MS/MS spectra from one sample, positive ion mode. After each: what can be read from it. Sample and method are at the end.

dict(spectrum_id="F1", parent_mz=226.0894, z="1+", masses=np.array([84.960, 90.037, 91.054, 108.048, 118.065, 142.017, 149.060, 151.039, 162.091, 163.095, 180.102, 191.070, 203.034, 208.079, 209.081, 226.088]), heights=np.array([11, 110, 126, 81, 11, 11, 44, 12, 1000, 51, 12, 12, 13, 17, 21, 13]), annotation=["", "C3H8NS+ (loss of C8H8O2)", "C7H7+ (loss of C4H9NO2S)", "C3H10NOS+ (loss of C8H6O)", "", "", "C9H9O2+ (loss of C2H7NS)", "", "C10H12NO+ (loss of CH4OS)", "", "", "", "", "", "", "precursor"])
Annotation: Ion C11H16NO2S+, likely [M+H]+ of C11H15NO2S; structure open. RT = 1.9 min.
Ranked candidates for C11H15NO2S [M+H]+: CS(=O)CCNC(=O)Cc1ccccc1 (in silico) 0.20; other 0.80

dict(spectrum_id="F2", parent_mz=244.1548, z="1+", masses=np.array([56.050, 60.045, 81.070, 84.045, 86.096, 96.044, 103.054, 107.049, 123.081, 129.066, 130.050, 131.049, 147.076, 151.075, 164.070, 199.028, 226.144, 244.154]), heights=np.array([46, 1000, 53, 79, 58, 249, 180, 110, 47, 55, 163, 244, 54, 90, 85, 48, 90, 288]), annotation=["C3H6N+ (loss of C9H16O4)", "C2H6NO+ (loss of C10H16O3)", "C6H9+ (loss of C6H13NO4)", "C4H6NO+ (loss of C8H16O3)", "C5H12N+ (loss of C7H10O4)", "C5H6NO+ (loss of C7H16O3)", "C8H7+ (loss of C4H15NO4)", "C7H7O+ (loss of C5H15NO3)", "C8H11O+ (loss of C4H11NO3)", "", "C5H8NO3+ (loss of C7H14O)", "C9H7O+ (loss of C3H15NO3)", "", "C9H11O2+ (loss of C3H11NO2)", "C9H10NO2+ (loss of C3H12O2)", "", "C12H20NO3+ (loss of H2O)", "precursor"])
Annotation: Best ion formula, uncertain: C12H22NO4+. RT = 1.9 min

dict(spectrum_id="F3", parent_mz=137.0597, z="1+", masses=np.array([56.965, 67.055, 79.054, 81.070, 91.054, 92.057, 93.070, 94.041, 95.049, 95.086, 109.065, 119.049, 120.044, 120.081, 122.036, 123.038, 128.950, 137.060]), heights=np.array([27, 34, 55, 169, 248, 35, 26, 37, 38, 21, 147, 25, 186, 17, 161, 17, 29, 1000]), annotation=["", "C5H7+ (loss of C3H2O2)", "C6H7+ (loss of C2H2O2)", "C6H9+ (loss of C2O2)", "C7H7+ (loss of CH2O2)", "", "C7H9+ (loss of CO2)", "C6H6O+•", "C6H7O+ (loss of C2H2O)", "", "C7H9O+ (loss of CO)", "C8H7O+ (loss of H2O)", "", "", "C7H6O2+•", "", "", "precursor"])
Annotation: Ion formula C8H9O2+; adduct and structure open. Possibly formed in the source. RT = 1.9 min

dict(spectrum_id="F4", parent_mz=300.1798, z="1+", masses=np.array([60.081, 69.070, 79.054, 85.029, 93.070, 95.049, 97.065, 111.080, 121.065, 139.075, 144.102, 145.050, 157.086, 173.045, 223.097, 232.118, 241.107, 300.180]), heights=np.array([179, 303, 21, 687, 193, 17, 368, 22, 52, 168, 49, 21, 14, 44, 188, 86, 42, 1000]), annotation=["C3H10N+", "C5H9+", "", "C4H5O2+", "C7H9+", "", "C6H9O+", "", "C8H9O+ (loss of C7H17NO4)", "C8H11O2+ (loss of C7H15NO3)", "C7H14NO2+ (loss of C8H12O3)", "", "", "C7H9O5+ (loss of C8H17N)", "C12H15O4+ (loss of C3H11NO)", "C10H18NO5+ (loss of C5H8)", "C12H17O5+ (loss of C3H9N)", "precursor"])
Annotation: Level 3: CAR 8:2;O | C15H25NO5 | [M+H]+. RT = 1.9 min

dict(spectrum_id="F5", parent_mz=183.0651, z="1+", masses=np.array([72.937, 95.049, 105.033, 107.049, 108.057, 109.065, 113.964, 124.052, 125.060, 131.974, 137.060, 137.096, 139.075, 140.079, 141.959, 159.969, 165.055, 183.065]), heights=np.array([28, 42, 29, 26, 70, 45, 274, 304, 35, 134, 118, 29, 1000, 42, 42, 70, 102, 71]), annotation=["", "C6H7O+ (loss of C3H4O3)", "", "", "", "C7H9O+ (loss of C2H2O3)", "", "C7H8O2+•", "", "", "C8H9O2+ (loss of CH2O2)", "", "C8H11O2+ (loss of CO2)", "", "", "", "C9H9O3+ (loss of H2O)", "precursor"])
Annotation: Ion formula C9H11O4+; adduct and structure open. Possibly formed in the source. RT = 1.9 min

dict(spectrum_id="F6", parent_mz=199.0962, z="1+", masses=np.array([74.097, 79.054, 85.029, 91.054, 93.070, 107.049, 107.086, 117.070, 121.065, 128.951, 135.080, 140.047, 145.065, 146.961, 153.091, 163.075, 181.085, 199.096]), heights=np.array([129, 129, 95, 238, 415, 214, 150, 363, 147, 71, 1000, 100, 168, 57, 100, 846, 107, 224]), annotation=["", "C6H7+ (loss of C4H8O4)", "C4H5O2+ (loss of C6H10O2)", "C7H7+ (loss of C3H8O4)", "C7H9+ (loss of C3H6O4)", "C7H7O+ (loss of C3H8O3)", "C8H11+ (loss of C2H4O4)", "C9H9+ (loss of CH6O4)", "C8H9O+ (loss of C2H6O3)", "", "C9H11O+ (loss of CH2O2 + H2O)", "", "C10H9O+ (loss of 3 H2O)", "", "C9H13O2+ (loss of CH2O2)", "C10H11O2+ (loss of 2 H2O)", "C10H13O3+ (loss of H2O)", "precursor"])
Annotation: Ion formula C10H15O4+; adduct and structure open. RT = 1.9 min

dict(spectrum_id="F7", parent_mz=310.1641, z="1+", masses=np.array([60.081, 85.029, 86.032, 121.065, 130.050, 134.060, 144.102, 149.060, 181.017, 199.028, 200.031, 217.039, 251.091, 262.989, 263.992, 281.000, 282.003, 310.164]), heights=np.array([140, 1000, 15, 61, 20, 22, 37, 292, 44, 110, 28, 14, 94, 71, 23, 55, 18, 491]), annotation=["C3H10N+", "C4H5O2+", "", "C8H9O+ (loss of C8H15NO4)", "", "", "", "C9H9O2+ (loss of C7H15NO3)", "", "", "", "", "C13H15O5+ (loss of C3H9N)", "", "", "", "", "precursor"])
Annotation: Ion formula C16H24NO5+; adduct and structure open. RT = 1.9 min

dict(spectrum_id="F8", parent_mz=128.1069, z="1+", masses=np.array([55.055, 60.045, 69.070, 81.070, 83.060, 83.086, 85.065, 86.097, 87.100, 128.107]), heights=np.array([15, 30, 194, 24, 20, 13, 16, 1000, 30, 108]), annotation=["", "", "C5H9+ (loss of C2H5NO)", "", "", "", "", "C5H12N+ (loss of C2H2O)", "", "precursor"])
Annotation: Ion formula C7H14NO+; adduct and structure open. RT = 1.9 min.
Ranked candidates for C7H13NO [M+H]+: N-pent-4-enylacetamide, C=CCCCNC(C)=O 0.16; N-[(E)-pent-2-en-2-yl]acetamide, CCC=C(C)NC(C)=O 0.03; other 0.81

dict(spectrum_id="F9", parent_mz=360.2018, z="1+", masses=np.array([60.081, 85.028, 93.070, 95.049, 97.065, 100.076, 121.065, 135.080, 139.075, 144.102, 157.086, 163.075, 181.086, 199.096, 239.091, 265.107, 283.117, 360.202]), heights=np.array([149, 131, 47, 38, 128, 34, 56, 67, 617, 69, 173, 66, 40, 85, 221, 362, 93, 1000]), annotation=["C3H10N+", "C4H5O2+", "C7H9+", "C6H7O+", "C6H9O+", "C5H10NO+", "C8H9O+", "C9H11O+", "C8H11O2+", "C7H14NO2+", "C8H13O3+", "C10H11O2+ (loss of C7H19NO5)", "C10H13O3+ (loss of C7H17NO4)", "C10H15O4+ (loss of C7H15NO3)", "", "C14H17O5+ (loss of C3H13NO2)", "C14H19O6+ (loss of C3H11NO)", "precursor"])
Annotation: Ion C17H30NO7+, likely [M+H]+ of C17H29NO7; structure open. RT = 1.9 min

dict(spectrum_id="F10", parent_mz=275.1057, z="1+", masses=np.array([56.050, 61.011, 70.065, 104.053, 105.070, 116.071, 117.074, 151.075, 160.043, 197.081, 227.103, 247.111]), heights=np.array([48, 35, 238, 208, 11, 1000, 23, 10, 18, 10, 16, 28]), annotation=["C3H6N+", "", "C4H8N+", "C4H10NS+ (loss of C7H9NO4)", "", "C5H10NO2+ (loss of C6H9NO2S)", "", "", "", "", "", ""])
Annotation: Ion C11H19N2O4S+, likely [M+H]+ of C11H18N2O4S; structure open. Class: Carboxylic acids and derivatives. RT = 2.0 min.
Ranked candidates for C11H18N2O4S [M+H]+: CSCCC(NC=O)C(=O)N1CCCC1C(=O)O (in silico) 0.23; other 0.77

dict(spectrum_id="F11", parent_mz=328.1023, z="1+", masses=np.array([73.029, 85.029, 110.060, 113.023, 131.034, 134.060, 141.018, 148.076, 152.071, 153.074, 159.029, 181.017, 199.028, 262.989, 263.993, 281.000, 286.005, 328.102]), heights=np.array([37, 111, 133, 54, 51, 36, 71, 27, 1000, 41, 23, 38, 92, 102, 21, 81, 20, 40]), annotation=["C3H5O2+", "C4H5O2+", "C6H8NO+", "C5H5O3+", "C5H7O4+ (loss of C9H11NO4)", "", "C6H5O4+ (loss of C8H13NO4)", "", "C8H10NO2+ (loss of C6H8O6)", "", "C6H7O5+ (loss of C8H11NO3)", "", "", "", "", "", "", "precursor"])
Annotation: Level 3: C14H17NO8 | [M+H]+ | Acetaminophen glucuronide or isomer | CC(=O)Nc1ccc(OC2OC(C(=O)O)C(O)C(O)C2O)cc1. Class: Organooxygen compounds. RT = 2.0 min

dict(spectrum_id="F12", parent_mz=228.1594, z="1+", masses=np.array([56.050, 81.070, 82.065, 84.044, 91.054, 93.070, 94.065, 95.086, 100.022, 130.050, 131.047, 133.101, 147.117, 167.070, 192.138, 198.149, 210.149, 228.160]), heights=np.array([164, 214, 152, 157, 152, 165, 197, 183, 226, 289, 459, 200, 179, 333, 523, 274, 1000, 700]), annotation=["C3H6N+ (loss of C9H16O3)", "C6H9+ (loss of C6H13NO3)", "C5H8N+ (loss of C7H14O3)", "C4H6NO+ (loss of C8H16O2)", "C7H7+ (loss of C5H15NO3)", "C7H9+ (loss of C5H13NO3)", "C6H8N+ (loss of C6H14O3)", "C7H11+ (loss of C5H11NO3)", "", "C5H8NO3+ (loss of C7H14)", "", "C10H13+ (loss of C2H9NO3)", "C11H15+ (loss of CH7NO3)", "", "C12H18NO+ (loss of 2 H2O)", "C11H20NO2+ (loss of CH2O)", "C12H20NO2+ (loss of H2O)", "precursor"])
Annotation: Ion formula C12H22NO3+; adduct and structure open. RT = 2.0 min

dict(spectrum_id="F13", parent_mz=416.1552, z="1+", masses=np.array([85.029, 99.044, 113.023, 131.049, 137.060, 139.058, 141.018, 145.065, 159.029, 161.060, 163.075, 164.079, 177.091, 187.061, 205.086, 211.003, 223.097, 224.100]), heights=np.array([26, 11, 13, 163, 76, 15, 28, 23, 15, 33, 565, 22, 35, 16, 200, 11, 1000, 54]), annotation=["", "", "", "C9H7O+", "C8H9O2+", "", "", "", "", "", "C10H11O2+", "", "", "", "C12H13O3+", "", "C12H15O4+ (loss of C6H11NO6)", ""])
Annotation: Ion C18H26NO10+, likely [M+NH4]+ of C18H22O10; structure open. Class: Organooxygen compounds. RT = 2.0 min.
Ranked candidates for C18H22O10 [M+NH4]+: COc1cc(CC2CCC(=O)O2)ccc1OC1OC(C(=O)O)C(O)C(O)C1O 0.25; COc1ccc(CC2CCC(=O)O2)cc1OC1OC(C(=O)O)C(O)C(O)C1O 0.07; other 0.68

dict(spectrum_id="F14", parent_mz=230.1510, z="1+", masses=np.array([70.066, 71.086, 90.055, 109.101, 114.066, 126.091, 130.050, 132.077, 147.117, 151.039, 158.097, 164.070, 184.005, 185.128, 188.070, 207.014, 214.087, 230.150]), heights=np.array([22, 24, 193, 98, 43, 21, 23, 1000, 20, 25, 86, 38, 34, 24, 27, 28, 29, 207]), annotation=["", "", "C3H8NO2+ (loss of C7H12N2O)", "C8H13+ (loss of C2H7N3O3)", "C4H8N3O+ (loss of C6H12O2)", "", "", "C4H10N3O2+ (loss of C6H10O)", "", "", "", "", "", "", "", "", "", "precursor"])
Annotation: Ion C10H20N3O3+, likely [M+H]+ of C10H19N3O3; structure open. RT = 2.0 min

dict(spectrum_id="F15", parent_mz=330.1910, z="1+", masses=np.array([60.081, 81.070, 85.029, 95.086, 105.070, 123.081, 124.084, 133.065, 141.091, 144.102, 151.076, 152.079, 154.086, 169.086, 225.112, 253.107, 271.117, 330.191]), heights=np.array([204, 39, 684, 115, 96, 546, 26, 40, 22, 61, 641, 31, 31, 139, 38, 134, 25, 1000]), annotation=["C3H10N+", "C6H9+", "C4H5O2+", "C7H11+", "C8H9+", "C8H11O+", "", "C9H9O+ (loss of C7H19NO5)", "", "C7H14NO2+ (loss of C9H14O4)", "C9H11O2+ (loss of C7H17NO4)", "", "C8H12NO2+ (loss of C8H16O4)", "C9H13O3+ (loss of C7H15NO3)", "C12H17O4+ (loss of C4H11NO2)", "C13H17O5+ (loss of C3H11NO)", "", "precursor"])
Annotation: Lipid: CAR 9:2;O2 (C16H27NO6, [M+H]+). RT = 2.0 min

dict(spectrum_id="F16", parent_mz=195.1129, z="1+", masses=np.array([85.029, 105.034, 113.964, 121.028, 123.092, 133.065, 134.068, 135.044, 136.100, 145.028, 149.108, 150.008, 150.111, 168.018, 177.055, 177.102, 178.106, 195.113]), heights=np.array([19, 32, 16, 30, 222, 22, 68, 27, 21, 15, 1000, 48, 27, 21, 25, 548, 19, 801]), annotation=["", "", "", "", "C7H11N2+ (loss of C3H4O2)", "", "", "", "", "", "C9H13N2+ (loss of CH2O2)", "", "", "", "", "C10H13N2O+ (loss of H2O)", "", "precursor"])
Annotation: Ion formula C10H15N2O2+; adduct and structure open. RT = 2.0 min.
Ranked candidates for C10H14N2O2 [M+H]+: 3-ethyl-4-(1H-imidazol-5-ylmethyl)oxolan-2-one, CCC1C(=O)OCC1Cc1cnc[nH]1 0.11; Laccarin, CC(O)=C1C(O)=NC2C1=NCCC2C 0.07; 3-(4,5,6,7-tetrahydro-1H-benzimidazol-2-yl)propanoic acid, O=C(O)CCc1nc2c([nH]1)CCCC2 0.04; other 0.78

dict(spectrum_id="F17", parent_mz=147.0439, z="1+", masses=np.array([56.965, 64.928, 65.039, 84.045, 91.054, 92.058, 107.049, 110.031, 115.023, 119.049, 119.086, 120.053, 123.965, 124.015, 124.028, 129.070, 130.050, 147.044]), heights=np.array([39, 34, 28, 35, 777, 34, 40, 27, 37, 1000, 70, 52, 214, 80, 44, 27, 37, 915]), annotation=["", "", "", "", "C7H7+ (loss of C2O2)", "", "", "", "", "C8H7O+ (loss of CO)", "", "", "", "", "", "", "", "precursor"])
Annotation: Ion formula C9H7O2+; adduct and structure open. RT = 2.1 min

dict(spectrum_id="F18", parent_mz=302.1957, z="1+", masses=np.array([55.055, 60.081, 81.070, 82.074, 85.029, 99.081, 100.084, 141.091, 142.123, 144.102, 145.050, 159.102, 243.123, 302.196]), heights=np.array([10, 135, 462, 10, 137, 1000, 26, 36, 43, 37, 39, 61, 110, 883]), annotation=["", "C3H10N+", "C6H9+", "", "C4H5O2+", "C6H11O+", "", "", "C8H16NO+ (loss of C7H12O4)", "", "", "C8H15O3+ (loss of C7H13NO2)", "C12H19O5+ (loss of C3H9N)", "precursor"])
Annotation: Ion C15H28NO5+, likely [M+H]+ of C15H27NO5; structure open. RT = 2.1 min.
Ranked candidates for C15H27NO5 [M+H]+: CC1CCCC(CC(=O)OC(CC(=O)[O-])C[N+](C)(C)C)O1 (in silico) 0.12; CCC1CCC(CC(=O)OC(CC(=O)[O-])C[N+](C)(C)C)O1 (in silico) 0.03; other 0.85

dict(spectrum_id="F19", parent_mz=238.1075, z="1+", masses=np.array([56.050, 74.060, 84.045, 91.054, 92.058, 102.055, 103.059, 120.066, 121.070, 136.076, 150.008, 168.018, 174.091, 192.102, 202.086, 220.097, 238.108]), heights=np.array([188, 531, 20, 673, 21, 683, 13, 1000, 19, 20, 25, 11, 32, 44, 12, 70, 37]), annotation=["C3H6N+ (loss of C9H10O4)", "C3H8NO+ (loss of C9H8O3)", "C4H6NO+ (loss of C8H10O3)", "C7H7+ benzyl/tropylium", "", "C4H8NO2+ (loss of C8H8O2)", "", "C4H10NO3+ (loss of C8H6O)", "", "", "", "", "C11H12NO+ (loss of CH2O2 + H2O)", "C11H14NO2+ (loss of CH2O2)", "C12H12NO2+ (loss of 2 H2O)", "C12H14NO3+ (loss of H2O)", "precursor"])
Annotation: [M+H]+ of C12H15NO4; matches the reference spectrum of CC(O)C(NC(=O)Cc1ccccc1)C(=O)O. RT = 2.1 min

dict(spectrum_id="F20", parent_mz=373.1496, z="1+", masses=np.array([73.029, 85.029, 93.070, 95.013, 105.070, 107.086, 113.023, 131.034, 133.101, 135.117, 141.018, 159.029, 161.096, 179.107, 180.111, 197.117, 198.053, 198.121]), heights=np.array([17, 64, 25, 12, 11, 66, 27, 36, 64, 208, 122, 24, 78, 350, 19, 1000, 46, 51]), annotation=["", "C4H5O2+", "", "", "", "C8H11+", "", "", "C10H13+", "C10H15+", "C6H5O4+", "", "C11H13O+", "C11H15O2+ (loss of C6H10O7)", "", "C11H17O3+ (loss of C6H8O6)", "", ""])
Annotation: Ion C17H25O9+, likely [M+H]+ of C17H24O9; structure open. RT = 2.1 min.
Ranked candidates for C17H24O9 [M+H]+: CC1(C)CC(OC2OC(C(=O)O)C(O)C(O)C2O)CC2(C)OC(=O)C=C12 (in silico) 0.18; other 0.82

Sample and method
Species: Homo sapiens
MS platform: Q Exactive
Material: urine
Clinical group: healthy
Method: C18 positive ESI, Q Exactive
Extract: methanol
Project: Amerindians UrbanizationGradient
Tags: feces, urine, skin, urban
MassIVE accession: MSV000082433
